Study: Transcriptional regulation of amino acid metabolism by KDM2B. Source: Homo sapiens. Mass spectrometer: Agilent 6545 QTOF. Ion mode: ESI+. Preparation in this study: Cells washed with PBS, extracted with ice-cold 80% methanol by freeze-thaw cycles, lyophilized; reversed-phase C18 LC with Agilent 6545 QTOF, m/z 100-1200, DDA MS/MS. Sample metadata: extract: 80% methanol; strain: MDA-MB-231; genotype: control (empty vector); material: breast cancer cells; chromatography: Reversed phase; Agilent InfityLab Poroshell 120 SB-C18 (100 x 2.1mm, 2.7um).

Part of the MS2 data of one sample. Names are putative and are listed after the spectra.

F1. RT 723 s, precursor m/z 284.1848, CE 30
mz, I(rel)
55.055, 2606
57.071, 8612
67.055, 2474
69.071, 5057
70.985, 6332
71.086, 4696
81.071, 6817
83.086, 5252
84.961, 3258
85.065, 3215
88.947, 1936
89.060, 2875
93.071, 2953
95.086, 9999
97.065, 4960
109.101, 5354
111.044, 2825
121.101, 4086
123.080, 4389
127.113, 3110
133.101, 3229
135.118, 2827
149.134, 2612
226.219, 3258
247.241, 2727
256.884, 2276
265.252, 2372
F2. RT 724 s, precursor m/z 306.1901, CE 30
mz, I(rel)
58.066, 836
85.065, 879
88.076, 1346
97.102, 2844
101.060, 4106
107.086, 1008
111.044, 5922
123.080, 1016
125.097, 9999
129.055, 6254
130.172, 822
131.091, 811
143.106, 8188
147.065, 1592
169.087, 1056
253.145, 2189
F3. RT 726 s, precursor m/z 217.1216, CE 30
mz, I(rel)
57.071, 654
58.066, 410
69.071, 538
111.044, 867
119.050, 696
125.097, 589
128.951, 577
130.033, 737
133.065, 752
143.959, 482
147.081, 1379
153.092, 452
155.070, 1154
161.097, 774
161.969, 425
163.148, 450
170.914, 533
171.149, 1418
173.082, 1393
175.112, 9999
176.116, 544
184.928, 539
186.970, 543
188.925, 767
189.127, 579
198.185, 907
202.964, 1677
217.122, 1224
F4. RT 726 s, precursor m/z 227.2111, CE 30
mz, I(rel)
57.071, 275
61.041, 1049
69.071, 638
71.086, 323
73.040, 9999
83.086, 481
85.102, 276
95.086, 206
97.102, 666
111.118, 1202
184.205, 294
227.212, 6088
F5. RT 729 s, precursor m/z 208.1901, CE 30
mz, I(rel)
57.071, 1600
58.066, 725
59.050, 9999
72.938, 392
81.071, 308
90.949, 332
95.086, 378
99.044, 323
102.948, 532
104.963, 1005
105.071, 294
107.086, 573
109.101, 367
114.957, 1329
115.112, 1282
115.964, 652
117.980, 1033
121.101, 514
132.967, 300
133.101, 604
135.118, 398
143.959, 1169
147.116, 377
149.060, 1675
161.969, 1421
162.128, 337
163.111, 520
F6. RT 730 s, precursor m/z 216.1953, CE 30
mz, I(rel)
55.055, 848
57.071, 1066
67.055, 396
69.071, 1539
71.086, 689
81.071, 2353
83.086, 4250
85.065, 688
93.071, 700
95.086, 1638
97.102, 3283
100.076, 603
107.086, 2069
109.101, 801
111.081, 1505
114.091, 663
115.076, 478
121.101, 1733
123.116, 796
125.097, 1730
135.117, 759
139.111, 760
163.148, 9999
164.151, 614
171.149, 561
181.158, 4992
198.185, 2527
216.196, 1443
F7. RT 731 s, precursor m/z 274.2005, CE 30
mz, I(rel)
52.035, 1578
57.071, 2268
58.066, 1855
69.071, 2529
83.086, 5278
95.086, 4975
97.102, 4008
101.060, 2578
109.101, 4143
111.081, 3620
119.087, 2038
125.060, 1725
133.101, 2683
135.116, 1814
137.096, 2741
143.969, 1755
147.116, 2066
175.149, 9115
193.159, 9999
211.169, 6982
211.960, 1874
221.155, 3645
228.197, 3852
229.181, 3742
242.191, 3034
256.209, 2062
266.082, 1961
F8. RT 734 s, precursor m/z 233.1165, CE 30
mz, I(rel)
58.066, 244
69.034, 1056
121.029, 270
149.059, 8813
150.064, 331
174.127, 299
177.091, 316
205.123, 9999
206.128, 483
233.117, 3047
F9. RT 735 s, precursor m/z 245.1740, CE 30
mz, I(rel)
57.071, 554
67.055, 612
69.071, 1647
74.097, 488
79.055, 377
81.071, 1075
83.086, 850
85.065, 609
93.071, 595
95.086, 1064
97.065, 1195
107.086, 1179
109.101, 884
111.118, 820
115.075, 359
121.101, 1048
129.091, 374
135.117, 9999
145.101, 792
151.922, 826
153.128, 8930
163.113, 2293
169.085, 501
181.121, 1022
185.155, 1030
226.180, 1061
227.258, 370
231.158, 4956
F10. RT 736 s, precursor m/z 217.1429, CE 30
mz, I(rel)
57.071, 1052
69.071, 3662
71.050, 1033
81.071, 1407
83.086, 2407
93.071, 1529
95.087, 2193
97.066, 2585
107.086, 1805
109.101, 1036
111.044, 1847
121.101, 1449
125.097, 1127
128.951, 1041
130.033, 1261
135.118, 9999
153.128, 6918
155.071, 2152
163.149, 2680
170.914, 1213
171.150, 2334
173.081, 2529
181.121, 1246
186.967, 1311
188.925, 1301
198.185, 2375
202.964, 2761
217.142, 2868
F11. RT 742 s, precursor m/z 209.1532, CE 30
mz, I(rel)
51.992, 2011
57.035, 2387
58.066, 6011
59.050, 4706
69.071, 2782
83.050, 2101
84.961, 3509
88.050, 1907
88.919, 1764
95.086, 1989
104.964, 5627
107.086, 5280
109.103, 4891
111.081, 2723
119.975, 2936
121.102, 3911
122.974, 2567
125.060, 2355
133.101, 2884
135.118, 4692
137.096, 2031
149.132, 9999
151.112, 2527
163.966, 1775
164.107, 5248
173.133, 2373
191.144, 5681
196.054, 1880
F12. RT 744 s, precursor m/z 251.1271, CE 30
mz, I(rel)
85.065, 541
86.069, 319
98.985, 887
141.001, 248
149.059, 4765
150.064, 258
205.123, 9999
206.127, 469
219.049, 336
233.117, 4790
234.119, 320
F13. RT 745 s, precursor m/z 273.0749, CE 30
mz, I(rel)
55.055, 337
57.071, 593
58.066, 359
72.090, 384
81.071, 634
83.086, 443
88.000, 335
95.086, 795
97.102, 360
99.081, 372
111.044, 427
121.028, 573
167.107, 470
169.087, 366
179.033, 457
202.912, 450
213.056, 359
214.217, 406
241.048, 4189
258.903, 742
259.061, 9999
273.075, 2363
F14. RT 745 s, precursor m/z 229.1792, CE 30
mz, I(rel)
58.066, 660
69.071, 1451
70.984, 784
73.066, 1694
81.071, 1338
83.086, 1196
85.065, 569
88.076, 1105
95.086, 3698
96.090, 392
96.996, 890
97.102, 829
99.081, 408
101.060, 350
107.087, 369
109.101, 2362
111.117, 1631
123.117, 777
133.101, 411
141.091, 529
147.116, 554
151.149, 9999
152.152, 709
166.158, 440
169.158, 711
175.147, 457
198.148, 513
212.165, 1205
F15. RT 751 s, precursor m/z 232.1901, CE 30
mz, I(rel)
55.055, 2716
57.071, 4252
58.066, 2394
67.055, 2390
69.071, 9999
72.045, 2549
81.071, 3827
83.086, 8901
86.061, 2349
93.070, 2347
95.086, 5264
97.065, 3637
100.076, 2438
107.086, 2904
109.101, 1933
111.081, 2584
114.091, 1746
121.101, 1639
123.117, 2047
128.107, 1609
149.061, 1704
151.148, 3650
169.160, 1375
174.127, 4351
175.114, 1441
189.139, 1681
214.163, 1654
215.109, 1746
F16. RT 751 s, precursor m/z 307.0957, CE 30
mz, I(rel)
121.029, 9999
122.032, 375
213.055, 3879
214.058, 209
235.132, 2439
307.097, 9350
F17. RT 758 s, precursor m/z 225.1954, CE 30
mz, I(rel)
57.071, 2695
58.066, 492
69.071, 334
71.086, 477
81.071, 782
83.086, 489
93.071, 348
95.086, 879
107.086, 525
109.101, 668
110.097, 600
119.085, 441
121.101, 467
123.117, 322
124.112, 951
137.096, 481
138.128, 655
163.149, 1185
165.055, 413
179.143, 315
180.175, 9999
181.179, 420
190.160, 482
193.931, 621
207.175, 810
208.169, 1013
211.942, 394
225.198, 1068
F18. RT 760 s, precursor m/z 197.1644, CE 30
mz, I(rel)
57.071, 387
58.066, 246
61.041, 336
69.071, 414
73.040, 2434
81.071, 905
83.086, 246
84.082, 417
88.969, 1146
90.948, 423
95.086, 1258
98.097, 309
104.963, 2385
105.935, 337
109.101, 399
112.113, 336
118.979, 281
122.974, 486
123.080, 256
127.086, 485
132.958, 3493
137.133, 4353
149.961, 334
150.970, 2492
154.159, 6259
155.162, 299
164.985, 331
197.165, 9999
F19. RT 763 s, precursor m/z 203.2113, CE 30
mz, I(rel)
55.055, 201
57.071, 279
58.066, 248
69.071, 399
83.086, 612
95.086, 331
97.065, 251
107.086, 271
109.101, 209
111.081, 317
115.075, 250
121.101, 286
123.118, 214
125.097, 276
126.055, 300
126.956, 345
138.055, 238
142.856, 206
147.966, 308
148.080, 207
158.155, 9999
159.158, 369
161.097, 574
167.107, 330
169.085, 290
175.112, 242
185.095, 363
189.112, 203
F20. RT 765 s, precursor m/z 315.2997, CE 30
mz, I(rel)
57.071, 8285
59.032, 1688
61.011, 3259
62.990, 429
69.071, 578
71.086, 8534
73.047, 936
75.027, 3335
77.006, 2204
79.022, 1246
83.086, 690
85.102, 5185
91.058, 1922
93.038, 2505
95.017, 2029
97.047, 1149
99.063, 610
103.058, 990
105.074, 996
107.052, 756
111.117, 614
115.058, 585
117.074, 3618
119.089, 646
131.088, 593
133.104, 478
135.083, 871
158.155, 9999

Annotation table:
F1 (284.1848): Likely formula C15H22O4 ([M+NH4]+, ion C15H26NO4+).
Peak formulas, by exact mass: m/z 55.055 C4H7+; m/z 57.071 C4H9+; m/z 67.055 C5H7+; m/z 69.071 C5H9+; m/z 71.086 C5H11+; m/z 81.071 C6H9+; m/z 83.086 C6H11+; m/z 85.065 C5H9O+; m/z 93.071 C7H9+; m/z 95.086 C7H11+; m/z 97.065 C6H9O+; m/z 109.101 C8H13+; m/z 111.044 C6H7O2+; m/z 121.101 C9H13+; m/z 123.080 C8H11O+; m/z 127.113 C8H15O+; m/z 133.101 C10H13+; m/z 135.118 C10H15+; m/z 149.134 C11H17+
F2 (306.1901): Likely formula C14H24O6 ([M+NH4]+, ion C14H28NO6+). (p = 0.99).
Structure candidates for C14H24O6 [M+NH4]+, most likely first: 2-butyl-2-ethyl-3,3-dihydroxy-1,4-dioxecane-5,10-dione, CCCCC1(CC)OC(=O)CCCCC(=O)OC1(O)O: 0.08; Mono(2-ethyl-5-carboxypentyl) adipate, CCC(CCCC(=O)O)COC(=O)CCCCC(=O)O: 0.07; 2-hydroxy-2-(5-hydroxyheptyl)-1,3-dioxonane-4,9-dione, CCC(O)CCCCC1(O)OC(=O)CCCCC(=O)O1: 0.05; 2-hydroxy-2-(7-hydroxyheptan-3-yl)-1,3-dioxonane-4,9-dione, CCC(CCCCO)C1(O)OC(=O)CCCCC(=O)O1: 0.05; O=C(O)CCCCCCCOC(=O)CCCCC(=O)O (in silico): 0.04; none of these: 0.71
Peak formulas, by exact mass: m/z 85.065 C5H9O+; m/z 97.102 C7H13+; m/z 101.060 C5H9O2+; m/z 107.086 C8H11+; m/z 111.044 C6H7O2+; m/z 123.080 C8H11O+; m/z 125.097 C8H13O+; m/z 129.055 C6H9O3+; m/z 147.065 C6H11O4+; m/z 253.145 C14H21O4+
F3 (217.1216): Ion formula C14H17O2+; adduct and structure open. (p = 0.98).
Peak formulas, by exact mass: m/z 57.071 C4H9+; m/z 69.071 C5H9+; m/z 111.044 C6H7O2+; m/z 119.050 C8H7O+; m/z 125.097 C8H13O+; m/z 133.065 C9H9O+; m/z 147.081 C10H11O+; m/z 153.092 C9H13O2+; m/z 161.097 C11H13O+; m/z 175.112 C12H15O+; m/z 217.122 precursor
F4 (227.2111): Likely formula C13H26N2O ([M+H]+, ion C13H27N2O+).
Peak formulas, by exact mass: m/z 69.071 C5H9+; m/z 73.040 C2H5N2O+; m/z 83.086 C6H11+; m/z 97.102 C7H13+; m/z 111.118 C8H15+; m/z 227.212 precursor
F5 (208.1901): Ion formula C10H26NO3+; adduct and structure open. This ion alone may not settle the call.
Peak formulas, by exact mass: m/z 57.071 C4H9+; m/z 59.050 C3H7O+; m/z 107.086 C8H11+; m/z 115.112 C7H15O+
F6 (216.1953): Ion formula C12H26NO2+; adduct and structure open.
Peak formulas, by exact mass: m/z 55.055 C4H7+; m/z 57.071 C4H9+; m/z 69.071 C5H9+; m/z 71.086 C5H11+; m/z 81.071 C6H9+; m/z 83.086 C6H11+; m/z 85.065 C5H9O+; m/z 93.071 C7H9+; m/z 95.086 C7H11+; m/z 97.102 C7H13+; m/z 100.076 C5H10NO+; m/z 107.086 C8H11+; m/z 109.101 C8H13+; m/z 111.081 C7H11O+; m/z 114.091 C6H12NO+; m/z 115.076 C6H11O2+; m/z 121.101 C9H13+; m/z 123.116 C9H15+; m/z 135.117 C10H15+; m/z 163.148 C12H19+; m/z 216.196 precursor
F7 (274.2005): Ion formula C14H28NO4+; adduct and structure open.
Peak formulas, by exact mass: m/z 57.071 C4H9+; m/z 69.071 C5H9+; m/z 83.086 C6H11+; m/z 95.086 C7H11+; m/z 97.102 C7H13+; m/z 101.060 C5H9O2+; m/z 109.101 C8H13+; m/z 111.081 C7H11O+; m/z 119.087 C9H11+; m/z 125.060 C7H9O2+; m/z 133.101 C10H13+; m/z 137.096 C9H13O+; m/z 175.149 C13H19+; m/z 193.159 C13H21O+; m/z 221.155 C14H21O2+; m/z 228.197 C13H26NO2+; m/z 229.181 C13H25O3+
F8 (233.1165): Ion formula C14H17O3+; adduct and structure open. Likely class: Organooxygen compounds. (p = 1.00).
Peak formulas, by exact mass: m/z 69.034 C4H5O+; m/z 149.059 C9H9O2+; m/z 205.123 C13H17O2+; m/z 233.117 precursor
F9 (245.1740): Likely formula C13H24O4 ([M+H]+, ion C13H25O4+).
Structure candidates for C13H24O4 [M+H]+, most likely first: Dimethyl undecanedioate, COC(=O)CCCCCCCCCC(=O)OC: 0.14; 12-methoxy-12-oxododecanoic acid, COC(=O)CCCCCCCCCCC(=O)O: 0.04; none of these: 0.82
Peak formulas, by exact mass: m/z 57.071 C4H9+; m/z 67.055 C5H7+; m/z 69.071 C5H9+; m/z 81.071 C6H9+; m/z 83.086 C6H11+; m/z 85.065 C5H9O+; m/z 93.071 C7H9+; m/z 95.086 C7H11+; m/z 97.065 C6H9O+; m/z 107.086 C8H11+; m/z 109.101 C8H13+; m/z 111.118 C8H15+; m/z 121.101 C9H13+; m/z 135.117 C10H15+; m/z 145.101 C11H13+; m/z 153.128 C10H17O+; m/z 163.113 C11H15O+; m/z 185.155 C11H21O2+
F10 (217.1429): Ion formula C11H21O4+; adduct and structure open. (p = 1.00).
Peak formulas, by exact mass: m/z 57.071 C4H9+; m/z 69.071 C5H9+; m/z 71.050 C4H7O+; m/z 81.071 C6H9+; m/z 83.086 C6H11+; m/z 93.071 C7H9+; m/z 95.087 C7H11+; m/z 97.066 C6H9O+; m/z 107.086 C8H11+; m/z 109.101 C8H13+; m/z 111.044 C6H7O2+; m/z 121.101 C9H13+; m/z 125.097 C8H13O+; m/z 135.118 C10H15+; m/z 153.128 C10H17O+; m/z 155.071 C8H11O3+; m/z 173.081 C8H13O4+; m/z 217.142 precursor
F11 (209.1532): Ion formula C13H21O2+; adduct and structure open.
Structure candidates for C13H20O2 [M+H]+, most likely first: CC(=O)C=CC12OC1(C)CCCC2(C)C: 0.47; Nectriatone C, CC(=O)C=CC1(C)C(C)CCC(=O)C1C: 0.05; 2,4,4-trimethyl-6-[(E)-3-oxobut-1-enyl]cyclohexan-1-one, CC(=O)C=CC1CC(C)(C)CC(C)C1=O: 0.03; none of these: 0.45
Peak formulas, by exact mass: m/z 57.035 C3H5O+; m/z 59.050 C3H7O+; m/z 69.071 C5H9+; m/z 83.050 C5H7O+; m/z 95.086 C7H11+; m/z 107.086 C8H11+; m/z 109.103 C8H13+; m/z 111.081 C7H11O+; m/z 121.102 C9H13+; m/z 125.060 C7H9O2+; m/z 133.101 C10H13+; m/z 135.118 C10H15+; m/z 137.096 C9H13O+; m/z 149.132 C11H17+; m/z 151.112 C10H15O+; m/z 173.133 C13H17+; m/z 191.144 C13H19O+
F12 (251.1271): Ion formula C14H19O4+; adduct and structure open. This ion alone may not settle the call. (p = 0.95).
Peak formulas, by exact mass: m/z 85.065 C5H9O+; m/z 149.059 C9H9O2+; m/z 205.123 C13H17O2+
F13 (273.0749): Likely formula C15H12O5 ([M+H]+, ion C15H13O5+).
Structure candidates for C15H12O5 [M+H]+, most likely first: methyl 2-hydroxy-5-(2-hydroxybenzoyl)benzoate, COC(=O)c1cc(C(=O)c2ccccc2O)ccc1O: 0.18; none of these: 0.82
Peak formulas, by exact mass: m/z 111.044 C6H7O2+; m/z 259.061 C14H11O5+; m/z 273.075 precursor
F14 (229.1792): Likely formula C13H24O3 ([M+H]+, ion C13H25O3+).
Peak formulas, by exact mass: m/z 69.071 C5H9+; m/z 73.066 C4H9O+; m/z 81.071 C6H9+; m/z 83.086 C6H11+; m/z 85.065 C5H9O+; m/z 95.086 C7H11+; m/z 97.102 C7H13+; m/z 99.081 C6H11O+; m/z 109.101 C8H13+; m/z 111.117 C8H15+; m/z 123.117 C9H15+; m/z 133.101 C10H13+; m/z 141.091 C8H13O2+; m/z 151.149 C11H19+
F15 (232.1901): Ion formula C12H26NO3+; adduct and structure open. (p = 0.95).
Peak formulas, by exact mass: m/z 55.055 C4H7+; m/z 57.071 C4H9+; m/z 67.055 C5H7+; m/z 69.071 C5H9+; m/z 81.071 C6H9+; m/z 83.086 C6H11+; m/z 93.070 C7H9+; m/z 95.086 C7H11+; m/z 97.065 C6H9O+; m/z 107.086 C8H11+; m/z 109.101 C8H13+; m/z 111.081 C7H11O+; m/z 121.101 C9H13+; m/z 123.117 C9H15+; m/z 151.148 C11H19+; m/z 169.160 C11H21O+
F16 (307.0957): Likely formula C19H14O4 ([M+H]+, ion C19H15O4+).
Structure candidates for C19H14O4 [M+H]+, most likely first: O=C(c1ccc(O)cc1)c1ccc(O)cc1-c1ccc(O)cc1: 0.11; [4-(4-hydroxyphenoxy)phenyl]-(4-hydroxyphenyl)methanone, O=C(c1ccc(O)cc1)c1ccc(Oc2ccc(O)cc2)cc1: 0.04; O=C(c1ccc(O)cc1)c1ccc(O)c(-c2ccc(O)cc2)c1: 0.03; none of these: 0.82
Peak formulas, by exact mass: m/z 121.029 C7H5O2+; m/z 213.055 C13H9O3+; m/z 307.097 precursor
F17 (225.1954): Ion formula C13H25N2O+; adduct and structure open.
Peak formulas, by exact mass: m/z 57.071 C4H9+; m/z 58.066 C3H8N+; m/z 71.086 C5H11+; m/z 81.071 C6H9+; m/z 83.086 C6H11+; m/z 95.086 C7H11+; m/z 107.086 C8H11+; m/z 109.101 C8H13+; m/z 110.097 C7H12N+; m/z 119.085 C9H11+; m/z 121.101 C9H13+; m/z 124.112 C8H14N+; m/z 137.096 C9H13O+; m/z 138.128 C9H16N+; m/z 163.149 C12H19+; m/z 180.175 C12H22N+; m/z 190.160 C13H20N+; m/z 225.198 precursor
F18 (197.1644): Likely formula C11H20N2O ([M+H]+, ion C11H21N2O+).
Peak formulas, by exact mass: m/z 57.071 C4H9+; m/z 69.071 C5H9+; m/z 73.040 C2H5N2O+; m/z 81.071 C6H9+; m/z 84.082 C5H10N+; m/z 95.086 C7H11+; m/z 98.097 C6H12N+; m/z 109.101 C8H13+; m/z 112.113 C7H14N+; m/z 123.080 C8H11O+; m/z 127.086 C6H11N2O+; m/z 137.133 C10H17+; m/z 154.159 C10H20N+; m/z 197.165 precursor
F19 (203.2113): Ion formula C11H27N2O+; adduct and structure open.
Peak formulas, by exact mass: m/z 83.086 C6H11+; m/z 158.155 C9H20NO+
F20 (315.2997): Ion formula C18H39N2O2+; adduct and structure open. (p = 0.93).
Peak formulas, by exact mass: m/z 57.071 C4H9+; m/z 69.071 C5H9+; m/z 71.086 C5H11+; m/z 83.086 C6H11+; m/z 85.102 C6H13+; m/z 111.117 C8H15+; m/z 158.155 C9H20NO+
